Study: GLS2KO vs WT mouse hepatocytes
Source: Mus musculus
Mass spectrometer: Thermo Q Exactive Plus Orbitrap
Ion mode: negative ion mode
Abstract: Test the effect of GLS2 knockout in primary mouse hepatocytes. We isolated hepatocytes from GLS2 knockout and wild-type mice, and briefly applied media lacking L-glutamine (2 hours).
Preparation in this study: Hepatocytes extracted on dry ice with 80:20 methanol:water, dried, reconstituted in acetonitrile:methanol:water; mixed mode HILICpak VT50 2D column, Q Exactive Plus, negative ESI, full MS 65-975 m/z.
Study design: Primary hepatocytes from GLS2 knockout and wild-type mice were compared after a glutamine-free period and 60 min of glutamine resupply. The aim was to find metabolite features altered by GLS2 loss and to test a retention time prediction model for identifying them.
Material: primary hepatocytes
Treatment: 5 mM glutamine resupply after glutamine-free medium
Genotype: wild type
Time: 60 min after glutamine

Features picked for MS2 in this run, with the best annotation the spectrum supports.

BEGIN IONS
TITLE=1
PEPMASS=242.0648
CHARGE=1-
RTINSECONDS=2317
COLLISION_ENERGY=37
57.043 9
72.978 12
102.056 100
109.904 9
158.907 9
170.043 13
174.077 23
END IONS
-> Likely formula C7H13NO4 ([M-H+HCOONa]-, ion C8H13NNaO6-). Another ion of the same compound would help confirm this.
Assigned peaks: 102.056 = C4H8NO2-; 170.043 = C5H9NNaO4- (C3H4O2 lost); 174.077 = C7H12NO4- (CHNaO2 lost)

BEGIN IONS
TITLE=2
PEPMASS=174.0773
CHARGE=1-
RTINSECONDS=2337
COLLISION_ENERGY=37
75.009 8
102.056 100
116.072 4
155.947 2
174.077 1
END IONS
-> Likely formula C7H13NO4 ([M-H]-, ion C7H12NO4-).
Assigned peaks: 75.009 = C2H3O3- (C5H9NO lost); 102.056 = C4H8NO2- (C3H4O2 lost); 174.077 = C7H12NO4- (precursor)

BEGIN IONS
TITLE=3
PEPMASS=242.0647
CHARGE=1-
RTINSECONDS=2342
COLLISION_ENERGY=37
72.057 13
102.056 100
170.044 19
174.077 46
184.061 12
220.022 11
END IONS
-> Likely formula C7H13NO4 ([M-H+HCOONa]-, ion C8H13NNaO6-). Class: Carboxylic acids and derivatives. Another ion of the same compound would help confirm this.
Assigned peaks: 102.056 = C4H8NO2-; 170.044 = C5H9NNaO4- (C3H4O2 lost); 174.077 = C7H12NO4- (CHNaO2 lost)

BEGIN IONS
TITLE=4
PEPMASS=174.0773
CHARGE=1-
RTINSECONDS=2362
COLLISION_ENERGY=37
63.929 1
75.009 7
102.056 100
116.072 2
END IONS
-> Likely formula C7H13NO4 ([M-H]-, ion C7H12NO4-). Class: Carboxylic acids and derivatives.
Assigned peaks: 75.009 = C2H3O3- (C5H9NO lost); 102.056 = C4H8NO2- (C3H4O2 lost)

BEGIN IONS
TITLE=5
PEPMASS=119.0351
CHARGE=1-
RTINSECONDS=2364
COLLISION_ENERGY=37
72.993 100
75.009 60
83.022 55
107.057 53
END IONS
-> Composition C4H7O4-; not identified further.
Assigned peaks: 72.993 = C2HO3- (C2H6O lost); 75.009 = C2H3O3- (C2H4O lost)

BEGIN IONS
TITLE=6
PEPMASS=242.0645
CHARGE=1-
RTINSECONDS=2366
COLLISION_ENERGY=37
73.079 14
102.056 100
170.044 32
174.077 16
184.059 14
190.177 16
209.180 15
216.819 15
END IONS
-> Likely formula C7H13NO4 ([M-H+HCOONa]-, ion C8H13NNaO6-). Another ion of the same compound would help confirm this.
Assigned peaks: 102.056 = C4H8NO2-; 170.044 = C5H9NNaO4- (C3H4O2 lost); 174.077 = C7H12NO4- (CHNaO2 lost); 184.059 = C6H11NNaO4- (C2H2O2 lost)

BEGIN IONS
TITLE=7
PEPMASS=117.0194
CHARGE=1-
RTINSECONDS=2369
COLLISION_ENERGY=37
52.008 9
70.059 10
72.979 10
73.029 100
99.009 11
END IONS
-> Likely formula C4H6O4 ([M-H]-, ion C4H5O4-).
Candidates for C4H6O4 [M-H]-, with the chance of each: Succinic acid, O=C(O)CCC(=O)O: 48%; 3-Methoxy-3-oxopropanoic acid, COC(=O)CC(=O)O: 4%; something else: 48%
Assigned peaks: 73.029 = C3H5O2- (CO2 lost); 99.009 = C4H3O3- (H2O lost)

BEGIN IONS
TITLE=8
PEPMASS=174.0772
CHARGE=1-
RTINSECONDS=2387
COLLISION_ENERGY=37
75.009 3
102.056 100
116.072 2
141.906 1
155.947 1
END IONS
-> Composition C7H12NO4-; not identified further.
Assigned peaks: 102.056 = C4H8NO2- (C3H4O2 lost)

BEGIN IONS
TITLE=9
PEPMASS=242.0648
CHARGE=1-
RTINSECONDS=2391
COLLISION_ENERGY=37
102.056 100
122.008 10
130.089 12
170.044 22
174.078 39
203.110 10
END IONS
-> Likely formula C7H13NO4 ([M-H+HCOONa]-, ion C8H13NNaO6-). Class: Carboxylic acids and derivatives. Another ion of the same compound would help confirm this.
Assigned peaks: 102.056 = C4H8NO2-; 170.044 = C5H9NNaO4- (C3H4O2 lost); 174.078 = C7H12NO4- (CHNaO2 lost)

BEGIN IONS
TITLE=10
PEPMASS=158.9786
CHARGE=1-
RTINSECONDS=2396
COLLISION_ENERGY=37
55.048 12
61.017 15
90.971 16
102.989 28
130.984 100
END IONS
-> No annotation.

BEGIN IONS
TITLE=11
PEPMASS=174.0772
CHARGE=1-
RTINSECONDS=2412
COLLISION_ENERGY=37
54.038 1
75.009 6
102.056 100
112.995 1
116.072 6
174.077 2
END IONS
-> Likely formula C7H13NO4 ([M-H]-, ion C7H12NO4-). Class: Carboxylic acids and derivatives.
Assigned peaks: 75.009 = C2H3O3- (C5H9NO lost); 102.056 = C4H8NO2- (C3H4O2 lost); 116.072 = C5H10NO2- (C2H2O2 lost); 174.077 = C7H12NO4- (precursor)

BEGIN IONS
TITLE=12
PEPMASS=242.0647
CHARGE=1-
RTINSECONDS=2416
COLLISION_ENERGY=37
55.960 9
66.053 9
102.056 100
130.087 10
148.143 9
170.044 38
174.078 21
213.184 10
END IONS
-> Likely formula C7H13NO4 ([M-H+HCOONa]-, ion C8H13NNaO6-). Another ion of the same compound would help confirm this.
Assigned peaks: 102.056 = C4H8NO2-; 130.087 = C6H12NO2-; 170.044 = C5H9NNaO4- (C3H4O2 lost); 174.078 = C7H12NO4- (CHNaO2 lost)

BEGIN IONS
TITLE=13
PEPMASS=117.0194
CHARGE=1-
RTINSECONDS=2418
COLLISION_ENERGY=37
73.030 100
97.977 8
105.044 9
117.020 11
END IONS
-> Likely formula C4H6O4 ([M-H]-, ion C4H5O4-).
Candidates for C4H6O4 [M-H]-, with the chance of each: Succinic acid, O=C(O)CCC(=O)O: 41%; Methylmalonic acid, CC(C(=O)O)C(=O)O: 6%; CC(O)C(=O)C(=O)O: 5%; something else: 48%
Assigned peaks: 73.030 = C3H5O2- (CO2 lost); 117.020 = C4H5O4- (precursor)

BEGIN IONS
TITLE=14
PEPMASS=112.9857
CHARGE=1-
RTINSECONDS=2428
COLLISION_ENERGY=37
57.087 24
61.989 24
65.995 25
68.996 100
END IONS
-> Composition C2F3O2-; not identified further.
Assigned peaks: 68.996 = CF3- (CO2 lost)

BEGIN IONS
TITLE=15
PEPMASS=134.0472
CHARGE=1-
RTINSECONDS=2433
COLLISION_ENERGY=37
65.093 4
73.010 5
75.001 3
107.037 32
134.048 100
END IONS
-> Likely formula C5H5N5 ([M-H]-, ion C5H4N5-).
Candidates for C5H5N5 [M-H]-, with the chance of each: Adenine, Nc1nc[nH]c2ncnc1-2: 48%; 1H-Pyrazolo[3,4-d]pyrimidin-4-amine, Nc1ncnc2[nH]ncc12: 3%; something else: 49%
Assigned peaks: 107.037 = C4H3N4- (HCN lost); 134.048 = C5H4N5- (precursor)

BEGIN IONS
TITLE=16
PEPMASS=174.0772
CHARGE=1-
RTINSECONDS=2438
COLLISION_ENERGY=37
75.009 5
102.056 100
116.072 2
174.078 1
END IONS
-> Likely formula C7H13NO4 ([M-H]-, ion C7H12NO4-).
Assigned peaks: 75.009 = C2H3O3- (C5H9NO lost); 102.056 = C4H8NO2- (C3H4O2 lost); 174.078 = C7H12NO4- (precursor)

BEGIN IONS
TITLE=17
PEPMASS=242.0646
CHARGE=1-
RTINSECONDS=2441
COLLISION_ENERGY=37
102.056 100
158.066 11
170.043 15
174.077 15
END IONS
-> Likely formula C7H13NO4 ([M-H+HCOONa]-, ion C8H13NNaO6-). Class: Carboxylic acids and derivatives. Another ion of the same compound would help confirm this.
Assigned peaks: 102.056 = C4H8NO2-; 170.043 = C5H9NNaO4- (C3H4O2 lost); 174.077 = C7H12NO4- (CHNaO2 lost)

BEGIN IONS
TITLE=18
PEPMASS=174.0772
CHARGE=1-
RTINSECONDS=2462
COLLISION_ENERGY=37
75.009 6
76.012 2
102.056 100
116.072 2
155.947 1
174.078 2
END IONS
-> Composition C7H12NO4-; not identified further.
Assigned peaks: 75.009 = C2H3O3- (C5H9NO lost); 102.056 = C4H8NO2- (C3H4O2 lost); 174.078 = C7H12NO4- (precursor)

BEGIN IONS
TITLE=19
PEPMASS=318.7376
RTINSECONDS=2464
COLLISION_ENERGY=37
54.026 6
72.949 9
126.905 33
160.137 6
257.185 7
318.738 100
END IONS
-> No annotation.

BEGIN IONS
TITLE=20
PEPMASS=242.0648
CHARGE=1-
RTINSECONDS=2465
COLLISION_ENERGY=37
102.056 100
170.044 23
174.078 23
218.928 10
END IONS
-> Likely formula C7H13NO4 ([M-H+HCOONa]-, ion C8H13NNaO6-). Class: Carboxylic acids and derivatives. Another ion of the same compound would help confirm this.
Assigned peaks: 102.056 = C4H8NO2-; 170.044 = C5H9NNaO4- (C3H4O2 lost); 174.078 = C7H12NO4- (CHNaO2 lost)

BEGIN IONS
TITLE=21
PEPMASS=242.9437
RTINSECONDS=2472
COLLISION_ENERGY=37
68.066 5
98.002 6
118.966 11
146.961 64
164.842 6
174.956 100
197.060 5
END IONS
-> No annotation.

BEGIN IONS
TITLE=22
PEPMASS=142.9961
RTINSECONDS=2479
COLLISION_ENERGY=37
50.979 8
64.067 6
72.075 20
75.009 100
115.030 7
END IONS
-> No annotation.
